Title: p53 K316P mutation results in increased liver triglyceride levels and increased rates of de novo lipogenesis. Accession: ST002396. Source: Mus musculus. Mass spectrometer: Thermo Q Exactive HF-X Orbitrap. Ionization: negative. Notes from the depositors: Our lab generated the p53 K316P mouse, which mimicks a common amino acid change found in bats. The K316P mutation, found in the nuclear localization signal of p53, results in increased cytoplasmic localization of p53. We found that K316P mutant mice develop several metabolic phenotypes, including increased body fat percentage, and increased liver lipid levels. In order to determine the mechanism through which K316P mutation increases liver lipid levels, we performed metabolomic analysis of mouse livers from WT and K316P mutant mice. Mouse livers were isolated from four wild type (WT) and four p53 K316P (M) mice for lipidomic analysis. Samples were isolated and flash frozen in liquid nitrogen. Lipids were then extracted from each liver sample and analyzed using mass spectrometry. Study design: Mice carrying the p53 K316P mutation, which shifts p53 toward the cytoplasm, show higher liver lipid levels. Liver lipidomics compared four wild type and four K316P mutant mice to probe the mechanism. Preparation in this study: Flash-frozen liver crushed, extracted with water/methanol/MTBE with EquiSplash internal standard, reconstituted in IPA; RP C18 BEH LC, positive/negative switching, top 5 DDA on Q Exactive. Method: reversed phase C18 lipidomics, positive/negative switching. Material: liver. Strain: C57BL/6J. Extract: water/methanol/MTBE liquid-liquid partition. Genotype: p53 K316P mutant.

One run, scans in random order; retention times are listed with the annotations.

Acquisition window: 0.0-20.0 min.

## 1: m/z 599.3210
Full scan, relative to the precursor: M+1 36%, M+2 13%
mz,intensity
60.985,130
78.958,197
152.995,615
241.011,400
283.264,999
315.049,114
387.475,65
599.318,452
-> LPI 18:0, C27H53O12P, [M-H]- (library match). Compound class: lysophosphatidylinositol. tR 4.0 min.

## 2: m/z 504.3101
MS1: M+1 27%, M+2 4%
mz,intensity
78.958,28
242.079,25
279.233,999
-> C25H47NO7P-; most likely C25H48NO7P as [M-H]-. No structure assigned. Class: Glycerophospholipids. Estimated probability 0.99. tR 2.5 min.
Candidates for C25H48NO7P [M-H]-, with the chance of each: CCCCCC=CCC=CCCCCCCCC(=O)OCC(O)COP(=O)(O)OCCN(C)C (in silico) 0.13 | CCCCCC=CCC=CCCCCCCCC(=O)OC(CO)COP(=O)(O)OCCN(C)C 0.13 | other 0.74

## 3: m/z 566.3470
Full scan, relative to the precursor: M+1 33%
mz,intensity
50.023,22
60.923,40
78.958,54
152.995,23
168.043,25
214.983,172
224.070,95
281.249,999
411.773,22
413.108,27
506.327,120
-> lysophosphatidylcholine; LPC 18:1; C26H52NO7P; [M+HCOO]-. tR 3.6 min.

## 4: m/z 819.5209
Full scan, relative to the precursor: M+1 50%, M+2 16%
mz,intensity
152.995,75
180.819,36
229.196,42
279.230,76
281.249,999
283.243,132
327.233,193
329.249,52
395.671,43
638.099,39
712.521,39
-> C46H76O10P-; most likely C46H77O10P as [M-H]-. No structure assigned. Class: Glycerophospholipids. Estimated probability 0.99. tR 8.3 min.

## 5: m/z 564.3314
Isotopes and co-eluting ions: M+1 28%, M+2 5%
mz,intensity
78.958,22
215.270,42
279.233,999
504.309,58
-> Level 3: LPC 18:2 | C26H50NO7P | [M+HCOO]-. Double-bond position and branching are not determined. tR 2.5 min.

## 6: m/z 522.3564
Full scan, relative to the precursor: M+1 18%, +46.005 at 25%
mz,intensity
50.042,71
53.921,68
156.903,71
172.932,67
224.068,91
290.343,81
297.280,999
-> Ion formula C26H53NO7P-; adduct and structure open. Estimated probability 0.97. tR 5.4 min.

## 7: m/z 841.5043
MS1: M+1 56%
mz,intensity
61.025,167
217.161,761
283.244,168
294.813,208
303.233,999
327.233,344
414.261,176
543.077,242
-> Fragments: 303.233 C20H31O2-, 283.244 C21H31-, 217.161 C15H21O-. Best ion formula, uncertain: C48H74O10P-. tR 7.4 min.

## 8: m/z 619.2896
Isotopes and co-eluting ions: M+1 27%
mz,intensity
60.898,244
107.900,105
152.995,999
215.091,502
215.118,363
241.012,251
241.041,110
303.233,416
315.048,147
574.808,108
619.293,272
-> LPI 20:4, C29H49O12P, [M-H]-; lysophosphatidylinositol by its class-specific fragments. The chain is known only by its carbons and double bonds. tR 2.1 min.

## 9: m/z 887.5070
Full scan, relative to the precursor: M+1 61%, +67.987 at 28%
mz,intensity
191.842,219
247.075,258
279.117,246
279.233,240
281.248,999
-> Best ion formula, uncertain: C47H77NaO12P-. tR 8.3 min.

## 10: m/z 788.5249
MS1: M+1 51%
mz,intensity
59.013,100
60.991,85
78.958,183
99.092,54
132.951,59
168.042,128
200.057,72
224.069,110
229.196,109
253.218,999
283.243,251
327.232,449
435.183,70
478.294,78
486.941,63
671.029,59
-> Assigned ions: 327.232 C15H36O5P-, 253.218 C16H29O2-. C45H75NO8P-; most likely C45H76NO8P as [M-H]-. No structure assigned. Class: Glycerophospholipids. Estimated probability 0.97. tR 8.7 min.
Candidates for C45H76NO8P [M-H]-, with the chance of each: CCC=CCC=CCC=CCC=CCC=CCC=CCCC(=O)OC(COC(=O)CCCCCCCC=CCCCCCC)COP(=O)(O)OCCN(C)C 0.25 | CCC=CCC=CCC=CCC=CCC=CCC=CCCC(=O)OCC(COP(=O)(O)OCCN(C)C)OC(=O)CCCCCCCC=CCCCCCC 0.20 | other 0.55

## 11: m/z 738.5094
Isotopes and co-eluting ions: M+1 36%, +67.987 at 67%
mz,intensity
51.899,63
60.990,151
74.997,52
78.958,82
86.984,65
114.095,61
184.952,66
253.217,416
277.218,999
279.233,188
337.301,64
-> Fragment formulas: 279.233 C18H31O2-, 277.218 C18H29O2-, 253.217 C16H29O2-. C41H73NO8P-; most likely C41H74NO8P as [M-H]-. No structure assigned. Class: Glycerophospholipids. Estimated probability 0.94. tR 8.5 min.
Candidates for C41H74NO8P [M-H]-, with the chance of each: CCC=CCC=CCC=CCCCCCCCC(=O)OC(COC(=O)CCCCCCCC=CCCCCCC)COP(=O)(O)OCCN(C)C 0.23 | CCC=CCC=CCC=CCCCCCCCC(=O)OCC(COP(=O)(O)OCCN(C)C)OC(=O)CCCCCCCC=CCCCCCC 0.16 | other 0.61

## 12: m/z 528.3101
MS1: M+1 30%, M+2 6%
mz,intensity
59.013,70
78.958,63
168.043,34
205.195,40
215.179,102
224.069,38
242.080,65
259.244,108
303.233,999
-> C27H47NO7P-; most likely C27H48NO7P as [M-H]-. No structure assigned. Class: Glycerophospholipids. Estimated probability 0.98. tR 2.4 min.

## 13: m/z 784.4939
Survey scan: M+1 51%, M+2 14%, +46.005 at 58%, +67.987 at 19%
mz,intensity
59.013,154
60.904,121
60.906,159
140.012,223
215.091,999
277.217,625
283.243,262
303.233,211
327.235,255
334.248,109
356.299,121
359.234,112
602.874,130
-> Assigned ions: 327.235 C22H31O2-, 303.233 C20H31O2-, 140.012 C2H7NO4P-. Level 3: PE 18:3_22:6 | C45H72NO8P | [M-H]-. tR 8.5 min.

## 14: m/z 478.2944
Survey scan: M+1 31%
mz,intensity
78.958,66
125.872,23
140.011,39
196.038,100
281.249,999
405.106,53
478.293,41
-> LPE 18:1, C23H46NO7P, [M-H]-; lysophosphatidylethanolamine by its class-specific fragments. tR 3.7 min.

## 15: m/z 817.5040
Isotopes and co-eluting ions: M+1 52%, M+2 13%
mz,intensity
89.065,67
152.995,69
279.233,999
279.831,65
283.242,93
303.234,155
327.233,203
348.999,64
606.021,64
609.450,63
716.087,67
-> PG 40:8, C46H75O10P, [M-H]-; phosphatidylglycerol (or its isomer BMP) by its class-specific fragments. tR 7.7 min.

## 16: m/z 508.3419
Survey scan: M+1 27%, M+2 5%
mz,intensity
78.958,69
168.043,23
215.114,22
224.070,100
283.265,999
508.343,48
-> C25H51NO7P-; most likely C25H52NO7P as [M-H]-. No structure assigned. Class: Glycerophospholipids. Estimated probability 0.99. tR 4.7 min.
Candidates for C25H52NO7P [M-H]-, with the chance of each: CCCCCCCCCCCCCCCCCC(=O)OCC(O)COP(=O)(O)OCCN(C)C 0.47 | other 0.53

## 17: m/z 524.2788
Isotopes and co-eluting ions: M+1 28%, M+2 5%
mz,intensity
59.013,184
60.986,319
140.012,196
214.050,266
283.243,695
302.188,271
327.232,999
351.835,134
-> Fragments: 327.232 C15H36O5P-, 214.050 C5H13NO6P-, 140.012 C2H7NO4P-. LPE 22:6, C27H44NO7P, [M-H]-; lysophosphatidylethanolamine by its class-specific fragments. tR 2.4 min.

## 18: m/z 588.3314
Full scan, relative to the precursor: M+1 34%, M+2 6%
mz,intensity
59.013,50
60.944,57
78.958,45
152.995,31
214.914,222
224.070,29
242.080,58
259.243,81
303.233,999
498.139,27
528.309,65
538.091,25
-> Assigned ions: 528.309 C27H47NO7P-, 303.233 C20H31O2-, 259.243 C19H31-, 242.080 C7H17NO6P-. lysophosphatidylcholine; LPC 20:4; C28H50NO7P; [M+HCOO]-. tR 2.4 min.

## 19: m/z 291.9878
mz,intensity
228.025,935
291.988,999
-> C8H4F6NO2S-; most likely C8H5F6NO2S as [M-H]-. No structure assigned. Class: Benzene and substituted derivatives. Estimated probability 0.95. tR 5.1 min.
Candidates for C8H5F6NO2S [M-H]-, with the chance of each: 3,5-bis(trifluoromethyl)benzenesulfonamide, NS(=O)(=O)c1cc(C(F)(F)F)cc(C(F)(F)F)c1 0.22 | 2,5-bis(trifluoromethyl)benzenesulfonamide, NS(=O)(=O)c1cc(C(F)(F)F)ccc1C(F)(F)F 0.06 | 2,4-bis(trifluoromethyl)benzenesulfonamide, NS(=O)(=O)c1ccc(C(F)(F)F)cc1C(F)(F)F 0.05 | other 0.67

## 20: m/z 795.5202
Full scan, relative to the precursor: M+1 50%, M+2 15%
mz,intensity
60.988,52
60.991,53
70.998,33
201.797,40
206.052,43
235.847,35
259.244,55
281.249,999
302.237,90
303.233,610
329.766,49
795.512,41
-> Fragments: 303.233 C20H31O2-, 281.249 C18H33O2-. Best ion formula, uncertain: C44H76O10P-. tR 8.6 min.

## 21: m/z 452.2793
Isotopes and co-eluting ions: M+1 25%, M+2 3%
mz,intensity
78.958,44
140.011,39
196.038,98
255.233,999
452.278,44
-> Level 3: LPE 16:0 | C21H44NO7P | [M-H]-. tR 3.5 min.

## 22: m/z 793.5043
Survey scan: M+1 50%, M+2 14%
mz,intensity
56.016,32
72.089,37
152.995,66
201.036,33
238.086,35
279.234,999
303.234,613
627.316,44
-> Main product ions: 303.234 C20H31O2-, 279.234 C18H31O2-. phosphatidylglycerol (or its isomer BMP); PG 18:2_20:4; C44H75O10P; [M-H]-. tR 7.9 min.

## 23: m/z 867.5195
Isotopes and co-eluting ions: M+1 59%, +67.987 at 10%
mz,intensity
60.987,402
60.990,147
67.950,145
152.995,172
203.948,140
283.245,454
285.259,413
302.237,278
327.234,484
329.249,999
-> C50H76O10P-; most likely C50H77O10P as [M-H]-. No structure assigned. Class: Glycerophospholipids. Estimated probability 0.95. tR 7.8 min.

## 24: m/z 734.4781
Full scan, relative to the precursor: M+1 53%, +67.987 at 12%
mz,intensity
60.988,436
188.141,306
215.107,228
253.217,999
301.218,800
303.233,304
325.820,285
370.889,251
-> Assigned ions: 303.233 C20H31O2-, 301.218 C20H29O2-, 253.217 C16H29O2-. C41H69NO8P-; most likely C41H70NO8P as [M-H]-. No structure assigned. Class: Glycerophospholipids. Estimated probability 0.91. tR 8.4 min.

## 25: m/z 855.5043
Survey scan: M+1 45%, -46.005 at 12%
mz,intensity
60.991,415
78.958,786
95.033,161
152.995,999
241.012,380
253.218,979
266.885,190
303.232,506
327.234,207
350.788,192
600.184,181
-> PI 16:1_20:4, C45H77O13P, [M-H]-; phosphatidylinositol by its class-specific fragments. tR 8.2 min.

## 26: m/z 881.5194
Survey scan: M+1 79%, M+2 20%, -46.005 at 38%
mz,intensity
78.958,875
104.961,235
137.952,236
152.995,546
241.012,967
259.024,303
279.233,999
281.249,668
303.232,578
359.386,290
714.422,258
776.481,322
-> Main product ions: 281.249 C18H33O2-, 241.012 C6H10O8P-. Lipid: PI 18:2_20:4 (C47H79O13P, [M-H]-). tR 8.5 min.

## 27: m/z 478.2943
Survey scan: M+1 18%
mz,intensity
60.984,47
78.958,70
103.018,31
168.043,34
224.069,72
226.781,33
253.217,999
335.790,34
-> C23H45NO7P-; most likely C23H46NO7P as [M-H]-. No structure assigned. Class: Glycerophospholipids. Estimated probability 0.99. tR 2.5 min.
Candidates for C23H46NO7P [M-H]-, with the chance of each: CCCCCCC=CCCCCCCCC(=O)OCC(O)COP(=O)(O)OCCN(C)C (in silico) 0.15 | other 0.85

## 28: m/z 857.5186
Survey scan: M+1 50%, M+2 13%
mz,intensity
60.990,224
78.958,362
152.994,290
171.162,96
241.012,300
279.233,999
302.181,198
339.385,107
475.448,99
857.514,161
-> Head-group and chain ions give phosphatidylinositol: PI 18:2_18:2, C45H79O13P, [M-H]-. tR 8.5 min.

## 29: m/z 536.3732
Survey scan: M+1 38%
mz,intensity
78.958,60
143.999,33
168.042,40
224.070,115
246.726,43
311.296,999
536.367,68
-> C27H55NO7P-; most likely C27H56NO7P as [M-H]-. No structure assigned. Class: Glycerophospholipids. Estimated probability 0.95. tR 6.0 min.
Candidates, with the chance of each: CCCCCCCCCCCCCCCCCCCC(=O)OCC(O)COP(=O)(O)OCCN(C)C as [M-H]- 0.48 | CCCCCCCCCCCCCCCCCCOC(=O)CC(O)COP(=O)(O)OCC[N+](C)(C)C as [M-H]- 0.04 | other 0.48
